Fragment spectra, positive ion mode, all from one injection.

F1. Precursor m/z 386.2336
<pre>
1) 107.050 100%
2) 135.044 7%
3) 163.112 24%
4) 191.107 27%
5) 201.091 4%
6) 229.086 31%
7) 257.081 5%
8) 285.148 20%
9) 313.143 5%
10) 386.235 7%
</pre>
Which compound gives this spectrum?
Ion C23H32NO4+, likely [M+NH4]+ of C23H28O4; structure open. Class: Benzene and substituted derivatives. RT 10.0 min.
Annotated peaks: 107.050 = C7H7O+; 135.044 = C8H7O2+; 163.112 = C11H15O+; 191.107 = C12H15O2+; 201.091 = C13H13O2+; 229.086 = C14H13O3+; 257.081 = C15H13O4+; 386.235 = C23H32NO4+ (precursor)
Ranked candidates for C23H28O4 [M+NH4]+: CC(C)(C)c1cc(C=O)cc(Cc2cc(C=O)cc(C(C)(C)C)c2O)c1O (12%); CC(C)(C)c1cc(Cc2ccc(OC=O)c(C(C)(C)C)c2)ccc1OC=O (in silico) (3%); none of these (85%)

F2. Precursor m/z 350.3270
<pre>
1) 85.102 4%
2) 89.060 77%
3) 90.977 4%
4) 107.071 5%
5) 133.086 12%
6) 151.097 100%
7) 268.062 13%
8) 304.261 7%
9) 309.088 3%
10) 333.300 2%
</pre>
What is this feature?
Ion C19H44NO4+, likely [M+NH4]+ of C19H40O4; structure open. RT 10.1 min.
Annotated peaks: 107.071 = C4H11O3+; 151.097 = C6H15O4+
Ranked candidates for C19H40O4 [M+NH4]+: 2-[2-(2-tridecoxyethoxy)ethoxy]ethanol, CCCCCCCCCCCCCOCCOCCOCCO (44%); none of these (56%)

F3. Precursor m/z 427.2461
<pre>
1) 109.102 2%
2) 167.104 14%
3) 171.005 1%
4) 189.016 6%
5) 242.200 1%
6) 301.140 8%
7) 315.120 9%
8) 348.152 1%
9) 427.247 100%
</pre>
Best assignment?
Ion C24H36NaO5+, likely [M+Na]+ of C24H36O5; structure open. RT 10.2 min.
Annotated peaks: 109.102 = C8H13+; 167.104 = C8H16NaO2+; 189.016 = C8H6NaO4+; 315.120 = C16H20NaO5+; 427.247 = C24H36NaO5+ (precursor)
Ranked candidates for C24H36O5 [M+Na]+: CCCCC(CC)COC(=O)c1ccccc1C(=O)OCC(CC)CCC(C)=O (in silico) (8%); 2-O-octanoyl 1-O-octyl benzene-1,2-dicarboxylate, CCCCCCCCOC(=O)c1ccccc1C(=O)OC(=O)CCCCCCC (5%); none of these (87%)

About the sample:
Mass spectrometer: Q Exactive
Study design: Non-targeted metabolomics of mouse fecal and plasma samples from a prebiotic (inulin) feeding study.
This injection: run type: blank
Dataset: Plasma and Fecal Samples
